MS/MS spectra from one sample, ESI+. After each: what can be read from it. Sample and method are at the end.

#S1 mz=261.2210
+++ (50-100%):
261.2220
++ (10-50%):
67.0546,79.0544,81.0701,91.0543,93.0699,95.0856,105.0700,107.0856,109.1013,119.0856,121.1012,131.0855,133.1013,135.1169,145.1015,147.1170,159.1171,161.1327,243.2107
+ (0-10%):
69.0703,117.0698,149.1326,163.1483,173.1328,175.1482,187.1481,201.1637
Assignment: Ion formula C18H29O+; adduct and structure open. tR 3.7 min.
Annotated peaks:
- 67.0546 C5H7+
- 69.0703 C5H9+
- 79.0544 C6H7+
- 81.0701 C6H9+
- 91.0543 C7H7+
- 93.0699 C7H9+
- 95.0856 C7H11+
- 105.0700 C8H9+
- 107.0856 C8H11+
- 109.1013 C8H13+
- 117.0698 C9H9+
- 119.0856 C9H11+
- 131.0855 C10H11+
- 133.1013 C10H13+
- 135.1169 C10H15+
- 145.1015 C11H13+
- 147.1170 C11H15+
- 149.1326 C11H17+
- 159.1171 C12H15+
- 161.1327 C12H17+
- 163.1483 C12H19+ (loss of C6H10O)
- 173.1328 C13H17+ (loss of C5H12O)
- 175.1482 C13H19+ (loss of C5H10O)
- 187.1481 C14H19+ (loss of C4H10O)
- 201.1637 C15H21+ (loss of C3H8O)
- 243.2107 C18H27+ (loss of H2O)
- 261.2220 C18H29O+ (precursor)

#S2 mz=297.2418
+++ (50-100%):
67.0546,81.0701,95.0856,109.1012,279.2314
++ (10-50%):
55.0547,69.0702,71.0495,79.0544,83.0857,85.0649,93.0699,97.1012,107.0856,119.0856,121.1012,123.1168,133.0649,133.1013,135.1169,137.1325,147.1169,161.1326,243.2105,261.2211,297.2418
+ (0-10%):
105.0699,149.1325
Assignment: Ion formula C18H33O3+; adduct and structure open. tR 3.7 min.
Annotated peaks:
- 55.0547 C4H7+
- 67.0546 C5H7+
- 69.0702 C5H9+
- 71.0495 C4H7O+
- 79.0544 C6H7+
- 81.0701 C6H9+
- 83.0857 C6H11+
- 85.0649 C5H9O+
- 93.0699 C7H9+
- 95.0856 C7H11+
- 97.1012 C7H13+
- 105.0699 C8H9+
- 107.0856 C8H11+
- 109.1012 C8H13+
- 119.0856 C9H11+
- 123.1168 C9H15+
- 133.0649 C9H9O+
- 133.1013 C10H13+
- 135.1169 C10H15+
- 137.1325 C10H17+
- 147.1169 C11H15+
- 149.1325 C11H17+
- 161.1326 C12H17+
- 243.2105 C18H27+ (loss of 3 H2O)
- 261.2211 C18H29O+ (loss of 2 H2O)
- 279.2314 C18H31O2+ (loss of H2O)
- 297.2418 C18H33O3+ (precursor)

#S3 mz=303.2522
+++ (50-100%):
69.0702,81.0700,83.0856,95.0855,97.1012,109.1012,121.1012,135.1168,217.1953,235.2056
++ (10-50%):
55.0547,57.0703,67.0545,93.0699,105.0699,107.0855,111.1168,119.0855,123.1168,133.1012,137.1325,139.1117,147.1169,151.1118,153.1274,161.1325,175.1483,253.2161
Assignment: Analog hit: Nephrosteranic acid | CCCCCCCCCCCC1OC(=O)C(C)C1C(=O)O | [M+H]+ | delta +4.0313 | +H4. Likely C17H34O4, observed as [M+H]+. Probably four more hydrogens; the site is not known. The link is tentative. tR 3.7 min.
Annotated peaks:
- 55.0547 C4H7+
- 57.0703 C4H9+
- 67.0545 C5H7+
- 69.0702 C5H9+
- 81.0700 C6H9+
- 83.0856 C6H11+
- 93.0699 C7H9+
- 95.0855 C7H11+
- 97.1012 C7H13+
- 105.0699 C8H9+
- 107.0855 C8H11+
- 109.1012 C8H13+
- 111.1168 C8H15+
- 119.0855 C9H11+
- 123.1168 C9H15+
- 133.1012 C10H13+
- 135.1168 C10H15+
- 137.1325 C10H17+
- 147.1169 C11H15+
- 151.1118 C10H15O+
- 161.1325 C12H17+
- 217.1953 C16H25+ (loss of CH10O4)
- 235.2056 C16H27O+ (loss of CH8O3)

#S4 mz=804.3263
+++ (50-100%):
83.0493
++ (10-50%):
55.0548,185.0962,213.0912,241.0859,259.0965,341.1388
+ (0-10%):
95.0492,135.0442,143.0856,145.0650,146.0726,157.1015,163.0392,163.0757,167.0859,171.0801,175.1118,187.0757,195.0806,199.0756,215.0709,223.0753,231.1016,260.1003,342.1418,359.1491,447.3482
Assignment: Unassigned. tR 3.7 min.

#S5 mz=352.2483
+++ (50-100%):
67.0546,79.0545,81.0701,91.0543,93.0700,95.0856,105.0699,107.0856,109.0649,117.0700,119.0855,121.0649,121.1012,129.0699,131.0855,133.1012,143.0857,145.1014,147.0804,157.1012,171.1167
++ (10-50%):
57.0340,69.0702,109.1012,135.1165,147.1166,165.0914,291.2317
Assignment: Ion C20H34NO4+, likely [M+NH4]+ of C20H30O4; structure open. tR 3.8 min.
Annotated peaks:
- 57.0340 C3H5O+
- 67.0546 C5H7+
- 69.0702 C5H9+
- 79.0545 C6H7+
- 81.0701 C6H9+
- 91.0543 C7H7+
- 93.0700 C7H9+
- 95.0856 C7H11+
- 105.0699 C8H9+
- 107.0856 C8H11+
- 109.0649 C7H9O+
- 109.1012 C8H13+
- 117.0700 C9H9+
- 119.0855 C9H11+
- 121.0649 C8H9O+
- 129.0699 C10H9+
- 131.0855 C10H11+
- 133.1012 C10H13+
- 135.1165 C10H15+
- 143.0857 C11H11+
- 145.1014 C11H13+
- 147.0804 C10H11O+
- 147.1166 C11H15+
- 157.1012 C12H13+
- 165.0914 C10H13O2+
- 171.1167 C13H15+
- 291.2317 C19H31O2+ (loss of CH3NO2)

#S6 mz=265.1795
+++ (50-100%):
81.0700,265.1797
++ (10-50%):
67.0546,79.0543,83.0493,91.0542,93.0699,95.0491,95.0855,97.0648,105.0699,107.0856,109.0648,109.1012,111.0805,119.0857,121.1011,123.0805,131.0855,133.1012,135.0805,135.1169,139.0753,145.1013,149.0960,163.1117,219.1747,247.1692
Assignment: Ion formula C16H25O3+; adduct and structure open. tR 3.8 min.
Annotated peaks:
- 67.0546 C5H7+
- 79.0543 C6H7+
- 81.0700 C6H9+
- 83.0493 C5H7O+
- 91.0542 C7H7+
- 93.0699 C7H9+
- 95.0491 C6H7O+
- 95.0855 C7H11+
- 97.0648 C6H9O+
- 105.0699 C8H9+
- 107.0856 C8H11+
- 109.0648 C7H9O+
- 109.1012 C8H13+
- 111.0805 C7H11O+
- 119.0857 C9H11+
- 123.0805 C8H11O+
- 131.0855 C10H11+
- 133.1012 C10H13+
- 135.0805 C9H11O+
- 135.1169 C10H15+
- 139.0753 C8H11O2+
- 145.1013 C11H13+
- 149.0960 C10H13O+
- 163.1117 C11H15O+
- 219.1747 C15H23O+ (loss of CH2O2)
- 247.1692 C16H23O2+ (loss of H2O)
- 265.1797 C16H25O3+ (precursor)

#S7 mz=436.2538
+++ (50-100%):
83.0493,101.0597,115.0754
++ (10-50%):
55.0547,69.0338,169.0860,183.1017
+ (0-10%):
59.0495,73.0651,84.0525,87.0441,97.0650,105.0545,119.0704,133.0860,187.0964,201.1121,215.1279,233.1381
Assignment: Ion C20H38NO9+, likely [M+NH4]+ of C20H34O9; structure open. tR 3.8 min.
Annotated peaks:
- 55.0547 C4H7+
- 69.0338 C4H5O+
- 83.0493 C5H7O+
- 87.0441 C4H7O2+
- 101.0597 C5H9O2+
- 115.0754 C6H11O2+
- 119.0704 C5H11O3+
- 133.0860 C6H13O3+
- 169.0860 C9H13O3+
- 183.1017 C10H15O3+
- 187.0964 C9H15O4+
- 201.1121 C10H17O4+
- 215.1279 C11H19O4+
- 233.1381 C11H21O5+

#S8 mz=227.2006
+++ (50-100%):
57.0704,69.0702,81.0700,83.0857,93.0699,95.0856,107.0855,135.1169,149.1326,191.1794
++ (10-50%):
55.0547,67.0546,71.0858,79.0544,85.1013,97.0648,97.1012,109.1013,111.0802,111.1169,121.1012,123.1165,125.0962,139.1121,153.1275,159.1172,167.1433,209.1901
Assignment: Ion formula C14H27O2+; adduct and structure open. tR 3.8 min.
Annotated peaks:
- 55.0547 C4H7+
- 57.0704 C4H9+
- 67.0546 C5H7+
- 69.0702 C5H9+
- 71.0858 C5H11+
- 79.0544 C6H7+
- 81.0700 C6H9+
- 83.0857 C6H11+
- 85.1013 C6H13+
- 93.0699 C7H9+
- 95.0856 C7H11+
- 97.0648 C6H9O+
- 97.1012 C7H13+
- 107.0855 C8H11+
- 109.1013 C8H13+
- 111.0802 C7H11O+
- 111.1169 C8H15+
- 123.1165 C9H15+
- 125.0962 C8H13O+
- 139.1121 C9H15O+ (loss of C5H12O)
- 149.1326 C11H17+ (loss of C3H10O2)
- 153.1275 C10H17O+ (loss of C4H10O)
- 167.1433 C11H19O+ (loss of C3H8O)
- 191.1794 C14H23+ (loss of 2 H2O)
- 209.1901 C14H25O+ (loss of H2O)

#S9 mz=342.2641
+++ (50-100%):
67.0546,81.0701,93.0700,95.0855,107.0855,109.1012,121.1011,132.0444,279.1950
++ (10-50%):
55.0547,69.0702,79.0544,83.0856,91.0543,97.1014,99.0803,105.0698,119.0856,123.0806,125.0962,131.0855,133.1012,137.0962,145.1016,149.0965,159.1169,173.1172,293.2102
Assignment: Ion formula C19H36NO4+; adduct and structure open. tR 3.8 min.
Annotated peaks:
- 55.0547 C4H7+
- 67.0546 C5H7+
- 69.0702 C5H9+
- 79.0544 C6H7+
- 81.0701 C6H9+
- 83.0856 C6H11+
- 91.0543 C7H7+
- 93.0700 C7H9+
- 95.0855 C7H11+
- 97.1014 C7H13+
- 99.0803 C6H11O+
- 105.0698 C8H9+
- 107.0855 C8H11+
- 109.1012 C8H13+
- 119.0856 C9H11+
- 123.0806 C8H11O+
- 125.0962 C8H13O+
- 131.0855 C10H11+
- 133.1012 C10H13+
- 137.0962 C9H13O+
- 145.1016 C11H13+
- 149.0965 C10H13O+
- 159.1169 C12H15+
- 173.1172 C9H17O3+
- 279.1950 C17H27O3+ (loss of C2H9NO)
- 293.2102 C18H29O3+ (loss of CH7NO)

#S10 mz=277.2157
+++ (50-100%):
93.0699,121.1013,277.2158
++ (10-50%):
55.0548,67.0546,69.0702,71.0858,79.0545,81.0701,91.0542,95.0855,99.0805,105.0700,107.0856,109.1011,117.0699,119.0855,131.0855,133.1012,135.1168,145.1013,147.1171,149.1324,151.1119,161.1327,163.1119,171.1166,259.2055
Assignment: Ion formula C18H29O2+; adduct and structure open. tR 3.8 min.
Annotated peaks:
- 55.0548 C4H7+
- 67.0546 C5H7+
- 69.0702 C5H9+
- 71.0858 C5H11+
- 79.0545 C6H7+
- 81.0701 C6H9+
- 91.0542 C7H7+
- 93.0699 C7H9+
- 95.0855 C7H11+
- 99.0805 C6H11O+
- 105.0700 C8H9+
- 107.0856 C8H11+
- 109.1011 C8H13+
- 117.0699 C9H9+
- 119.0855 C9H11+
- 131.0855 C10H11+
- 133.1012 C10H13+
- 135.1168 C10H15+
- 145.1013 C11H13+
- 147.1171 C11H15+
- 149.1324 C11H17+
- 151.1119 C10H15O+
- 161.1327 C12H17+
- 163.1119 C11H15O+
- 259.2055 C18H27O+ (loss of H2O)
- 277.2158 C18H29O2+ (precursor)

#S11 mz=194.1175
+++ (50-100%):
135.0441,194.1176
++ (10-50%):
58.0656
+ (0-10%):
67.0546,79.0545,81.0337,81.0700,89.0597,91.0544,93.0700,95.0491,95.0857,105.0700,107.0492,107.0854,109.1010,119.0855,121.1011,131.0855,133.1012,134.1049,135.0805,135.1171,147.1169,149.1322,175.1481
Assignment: Ion formula C11H16NO2+; adduct and structure open. tR 3.8 min.
Annotated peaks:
- 58.0656 C3H8N+
- 67.0546 C5H7+
- 79.0545 C6H7+
- 81.0700 C6H9+
- 91.0544 C7H7+
- 93.0700 C7H9+
- 95.0857 C7H11+ (loss of C4H5NO2)
- 107.0492 C7H7O+ (loss of C4H9NO)
- 107.0854 C8H11+ (loss of C3H5NO2)
- 119.0855 C9H11+ (loss of C2H5NO2)
- 133.1012 C10H13+ (loss of CH3NO2)
- 135.0441 C8H7O2+ (loss of C3H9N)
- 135.1171 C10H15+ (loss of CHNO2)
- 194.1176 C11H16NO2+ (precursor)
Candidates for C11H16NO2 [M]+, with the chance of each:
- (4-carboxyphenyl)methyl-trimethylazanium, C[N+](C)(C)Cc1ccc(C(=O)O)cc1 (30%)
- none of these (70%)

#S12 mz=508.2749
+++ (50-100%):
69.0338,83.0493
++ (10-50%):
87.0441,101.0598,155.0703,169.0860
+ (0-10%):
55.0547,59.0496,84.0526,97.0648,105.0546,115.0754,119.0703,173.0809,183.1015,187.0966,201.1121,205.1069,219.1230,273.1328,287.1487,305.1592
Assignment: Ion C23H42NO11+, likely [M+NH4]+ of C23H38O11; structure open. Class: Carboxylic acids and derivatives. tR 3.8 min.
Annotated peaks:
- 55.0547 C4H7+
- 59.0496 C3H7O+
- 69.0338 C4H5O+
- 83.0493 C5H7O+
- 87.0441 C4H7O2+
- 101.0598 C5H9O2+
- 115.0754 C6H11O2+
- 119.0703 C5H11O3+
- 155.0703 C8H11O3+
- 169.0860 C9H13O3+
- 173.0809 C8H13O4+
- 183.1015 C10H15O3+
- 187.0966 C9H15O4+
- 201.1121 C10H17O4+
- 205.1069 C9H17O5+

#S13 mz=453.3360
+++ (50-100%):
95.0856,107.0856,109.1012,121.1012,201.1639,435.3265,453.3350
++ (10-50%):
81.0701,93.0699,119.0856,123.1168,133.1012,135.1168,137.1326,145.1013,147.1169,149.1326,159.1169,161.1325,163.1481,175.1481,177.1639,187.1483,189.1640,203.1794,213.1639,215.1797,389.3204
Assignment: Ion formula C30H45O3+; adduct and structure open. tR 3.8 min.
Annotated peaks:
- 81.0701 C6H9+
- 93.0699 C7H9+
- 95.0856 C7H11+
- 107.0856 C8H11+
- 109.1012 C8H13+
- 119.0856 C9H11+
- 123.1168 C9H15+
- 133.1012 C10H13+
- 135.1168 C10H15+
- 137.1326 C10H17+
- 145.1013 C11H13+
- 147.1169 C11H15+
- 149.1326 C11H17+
- 159.1169 C12H15+
- 161.1325 C12H17+
- 163.1481 C12H19+
- 175.1481 C13H19+
- 177.1639 C13H21+
- 187.1483 C14H19+
- 189.1640 C14H21+
- 201.1639 C15H21+
- 203.1794 C15H23+
- 213.1639 C16H21+
- 215.1797 C16H23+
- 389.3204 C29H41+ (loss of CH2O2 + H2O)
- 435.3265 C30H43O2+ (loss of H2O)
- 453.3350 C30H45O3+ (precursor)

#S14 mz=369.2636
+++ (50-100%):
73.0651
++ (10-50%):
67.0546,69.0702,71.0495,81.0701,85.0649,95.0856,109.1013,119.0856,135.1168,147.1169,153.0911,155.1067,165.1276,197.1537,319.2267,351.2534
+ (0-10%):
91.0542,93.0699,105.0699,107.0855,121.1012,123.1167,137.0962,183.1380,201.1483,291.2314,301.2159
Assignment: Ion formula C21H37O5+; adduct and structure open. tR 3.8 min.
Annotated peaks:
- 67.0546 C5H7+
- 69.0702 C5H9+
- 71.0495 C4H7O+
- 73.0651 C4H9O+
- 81.0701 C6H9+
- 85.0649 C5H9O+
- 91.0542 C7H7+
- 93.0699 C7H9+
- 95.0856 C7H11+
- 105.0699 C8H9+
- 107.0855 C8H11+
- 109.1013 C8H13+
- 119.0856 C9H11+
- 123.1167 C9H15+
- 135.1168 C10H15+
- 137.0962 C9H13O+
- 147.1169 C11H15+
- 153.0911 C9H13O2+
- 155.1067 C9H15O2+
- 165.1276 C11H17O+
- 183.1380 C11H19O2+
- 197.1537 C12H21O2+
- 201.1483 C11H21O3+
- 291.2314 C19H31O2+ (loss of C2H6O3)
- 301.2159 C20H29O2+ (loss of CH8O3)
- 319.2267 C20H31O3+ (loss of CH6O2)
- 351.2534 C21H35O4+ (loss of H2O)

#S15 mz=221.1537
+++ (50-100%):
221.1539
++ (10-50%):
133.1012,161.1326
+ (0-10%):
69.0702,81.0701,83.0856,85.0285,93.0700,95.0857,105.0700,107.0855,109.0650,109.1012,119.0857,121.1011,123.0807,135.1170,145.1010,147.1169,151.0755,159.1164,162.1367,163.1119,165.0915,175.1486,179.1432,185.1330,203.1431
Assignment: Ion formula C14H21O2+; adduct and structure open. tR 3.8 min.
Annotated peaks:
- 69.0702 C5H9+
- 81.0701 C6H9+
- 85.0285 C4H5O2+
- 93.0700 C7H9+
- 95.0857 C7H11+
- 105.0700 C8H9+
- 107.0855 C8H11+
- 109.1012 C8H13+
- 119.0857 C9H11+
- 133.1012 C10H13+ (loss of C4H8O2)
- 135.1170 C10H15+ (loss of C4H6O2)
- 145.1010 C11H13+ (loss of C3H8O2)
- 147.1169 C11H15+ (loss of C3H6O2)
- 151.0755 C9H11O2+ (loss of C5H10)
- 159.1164 C12H15+ (loss of C2H6O2)
- 161.1326 C12H17+ (loss of C2H4O2)
- 163.1119 C11H15O+ (loss of C3H6O)
- 165.0915 C10H13O2+ (loss of C4H8)
- 175.1486 C13H19+ (loss of CH2O2)
- 179.1432 C12H19O+ (loss of C2H2O)
- 185.1330 C14H17+ (loss of 2 H2O)
- 203.1431 C14H19O+ (loss of H2O)
- 221.1539 C14H21O2+ (precursor)

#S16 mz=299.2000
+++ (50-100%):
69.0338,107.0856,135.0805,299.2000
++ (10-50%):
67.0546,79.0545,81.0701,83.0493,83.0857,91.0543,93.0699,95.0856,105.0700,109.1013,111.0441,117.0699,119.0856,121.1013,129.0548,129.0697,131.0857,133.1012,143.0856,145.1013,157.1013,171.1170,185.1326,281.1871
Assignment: Ion formula C20H27O2+; adduct and structure open. tR 3.8 min.
Annotated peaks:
- 67.0546 C5H7+
- 69.0338 C4H5O+
- 79.0545 C6H7+
- 81.0701 C6H9+
- 83.0493 C5H7O+
- 83.0857 C6H11+
- 91.0543 C7H7+
- 93.0699 C7H9+
- 95.0856 C7H11+
- 105.0700 C8H9+
- 107.0856 C8H11+
- 109.1013 C8H13+
- 111.0441 C6H7O2+
- 117.0699 C9H9+
- 119.0856 C9H11+
- 129.0697 C10H9+
- 131.0857 C10H11+
- 133.1012 C10H13+
- 135.0805 C9H11O+
- 143.0856 C11H11+
- 145.1013 C11H13+
- 157.1013 C12H13+
- 171.1170 C13H15+
- 185.1326 C14H17+
- 299.2000 C20H27O2+ (precursor)

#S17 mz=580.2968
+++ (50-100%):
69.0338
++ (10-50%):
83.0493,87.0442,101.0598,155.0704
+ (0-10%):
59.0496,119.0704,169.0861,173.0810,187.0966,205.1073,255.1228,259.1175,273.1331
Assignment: Ion C26H46NO13+, likely [M+NH4]+ of C26H42O13; structure open. tR 3.8 min.
Annotated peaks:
- 69.0338 C4H5O+
- 83.0493 C5H7O+
- 87.0442 C4H7O2+
- 101.0598 C5H9O2+
- 155.0704 C8H11O3+
- 169.0861 C9H13O3+
- 173.0810 C8H13O4+
- 187.0966 C9H15O4+

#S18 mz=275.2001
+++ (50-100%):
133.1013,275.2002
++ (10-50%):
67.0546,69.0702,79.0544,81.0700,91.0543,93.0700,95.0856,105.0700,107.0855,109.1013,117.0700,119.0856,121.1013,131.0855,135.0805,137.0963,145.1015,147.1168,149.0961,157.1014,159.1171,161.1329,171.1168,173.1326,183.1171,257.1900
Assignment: Ion formula C18H27O2+; adduct and structure open. Class: Fatty Acyls. tR 3.9 min.
Annotated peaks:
- 67.0546 C5H7+
- 69.0702 C5H9+
- 79.0544 C6H7+
- 81.0700 C6H9+
- 91.0543 C7H7+
- 93.0700 C7H9+
- 95.0856 C7H11+
- 105.0700 C8H9+
- 107.0855 C8H11+
- 109.1013 C8H13+
- 117.0700 C9H9+
- 119.0856 C9H11+
- 131.0855 C10H11+
- 133.1013 C10H13+
- 135.0805 C9H11O+
- 137.0963 C9H13O+
- 145.1015 C11H13+
- 147.1168 C11H15+
- 149.0961 C10H13O+
- 157.1014 C12H13+
- 159.1171 C12H15+
- 161.1329 C12H17+
- 171.1168 C13H15+
- 173.1326 C13H17+
- 257.1900 C18H25O+ (loss of H2O)
- 275.2002 C18H27O2+ (precursor)

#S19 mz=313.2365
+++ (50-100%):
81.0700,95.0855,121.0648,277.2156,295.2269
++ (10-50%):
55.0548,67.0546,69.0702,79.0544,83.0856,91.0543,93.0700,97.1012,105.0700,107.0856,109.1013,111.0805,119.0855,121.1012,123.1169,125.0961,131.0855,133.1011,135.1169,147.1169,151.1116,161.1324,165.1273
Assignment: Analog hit: FA 18:2;O3 | [M+H-H2O]+ | delta +2.0157 | +H2. That gives C18H33O4+. The scaffold is a hypothesis. tR 3.9 min.
Annotated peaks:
- 55.0548 C4H7+
- 67.0546 C5H7+
- 69.0702 C5H9+
- 79.0544 C6H7+
- 81.0700 C6H9+
- 83.0856 C6H11+
- 91.0543 C7H7+
- 93.0700 C7H9+
- 95.0855 C7H11+
- 97.1012 C7H13+
- 105.0700 C8H9+
- 107.0856 C8H11+
- 109.1013 C8H13+
- 111.0805 C7H11O+
- 119.0855 C9H11+
- 123.1169 C9H15+
- 125.0961 C8H13O+
- 131.0855 C10H11+
- 133.1011 C10H13+
- 135.1169 C10H15+
- 147.1169 C11H15+
- 151.1116 C10H15O+
- 161.1324 C12H17+
- 165.1273 C11H17O+
- 277.2156 C18H29O2+ (loss of 2 H2O)
- 295.2269 C18H31O3+ (loss of H2O)

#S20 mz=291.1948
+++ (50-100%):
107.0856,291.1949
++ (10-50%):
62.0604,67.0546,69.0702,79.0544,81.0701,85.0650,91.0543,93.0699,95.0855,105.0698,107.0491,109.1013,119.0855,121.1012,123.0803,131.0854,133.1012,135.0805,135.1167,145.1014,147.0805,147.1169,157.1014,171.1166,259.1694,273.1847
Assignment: Ion formula C18H27O3+; adduct and structure open. tR 3.9 min.
Annotated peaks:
- 67.0546 C5H7+
- 69.0702 C5H9+
- 79.0544 C6H7+
- 81.0701 C6H9+
- 85.0650 C5H9O+
- 91.0543 C7H7+
- 93.0699 C7H9+
- 95.0855 C7H11+
- 105.0698 C8H9+
- 107.0491 C7H7O+
- 107.0856 C8H11+
- 109.1013 C8H13+
- 119.0855 C9H11+
- 123.0803 C8H11O+
- 131.0854 C10H11+
- 133.1012 C10H13+
- 135.0805 C9H11O+
- 135.1167 C10H15+
- 145.1014 C11H13+
- 147.0805 C10H11O+
- 147.1169 C11H15+
- 157.1014 C12H13+
- 171.1166 C13H15+
- 259.1694 C17H23O2+ (loss of CH4O)
- 273.1847 C18H25O2+ (loss of H2O)
- 291.1949 C18H27O3+ (precursor)

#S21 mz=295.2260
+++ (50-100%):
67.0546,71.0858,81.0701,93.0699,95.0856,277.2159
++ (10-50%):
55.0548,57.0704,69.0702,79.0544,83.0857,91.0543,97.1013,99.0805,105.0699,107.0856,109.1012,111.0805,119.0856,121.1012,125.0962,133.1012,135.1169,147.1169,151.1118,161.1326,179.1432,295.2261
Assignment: Ion formula C18H31O3+; adduct and structure open. tR 3.9 min.
Annotated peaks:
- 55.0548 C4H7+
- 57.0704 C4H9+
- 67.0546 C5H7+
- 69.0702 C5H9+
- 71.0858 C5H11+
- 79.0544 C6H7+
- 81.0701 C6H9+
- 83.0857 C6H11+
- 91.0543 C7H7+
- 93.0699 C7H9+
- 95.0856 C7H11+
- 97.1013 C7H13+
- 99.0805 C6H11O+
- 105.0699 C8H9+
- 107.0856 C8H11+
- 109.1012 C8H13+
- 111.0805 C7H11O+
- 119.0856 C9H11+
- 125.0962 C8H13O+
- 133.1012 C10H13+
- 135.1169 C10H15+
- 147.1169 C11H15+
- 151.1118 C10H15O+
- 161.1326 C12H17+
- 179.1432 C12H19O+
- 277.2159 C18H29O2+ (loss of H2O)
- 295.2261 C18H31O3+ (precursor)

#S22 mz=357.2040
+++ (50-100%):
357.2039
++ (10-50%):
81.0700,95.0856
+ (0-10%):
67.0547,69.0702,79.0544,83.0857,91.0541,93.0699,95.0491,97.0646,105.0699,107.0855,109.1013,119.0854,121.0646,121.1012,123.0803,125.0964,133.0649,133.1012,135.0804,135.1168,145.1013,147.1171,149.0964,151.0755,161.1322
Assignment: Ion formula C22H29O4+; adduct and structure open. tR 3.9 min.
Annotated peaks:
- 67.0547 C5H7+
- 69.0702 C5H9+
- 79.0544 C6H7+
- 81.0700 C6H9+
- 83.0857 C6H11+
- 91.0541 C7H7+
- 93.0699 C7H9+
- 95.0491 C6H7O+
- 95.0856 C7H11+
- 97.0646 C6H9O+
- 105.0699 C8H9+
- 107.0855 C8H11+
- 109.1013 C8H13+
- 119.0854 C9H11+
- 121.0646 C8H9O+
- 123.0803 C8H11O+
- 125.0964 C8H13O+
- 133.0649 C9H9O+
- 133.1012 C10H13+
- 135.0804 C9H11O+
- 135.1168 C10H15+
- 145.1013 C11H13+
- 147.1171 C11H15+
- 149.0964 C10H13O+
- 151.0755 C9H11O2+
- 161.1322 C12H17+
- 357.2039 C22H29O4+ (precursor)

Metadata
Source given for the study: environmental samples
Acquired on: Q Exactive
Preparation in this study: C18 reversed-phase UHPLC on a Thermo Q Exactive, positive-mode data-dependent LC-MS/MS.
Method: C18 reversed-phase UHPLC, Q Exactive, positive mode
Dataset: EMP 500 Metabolomics
MassIVE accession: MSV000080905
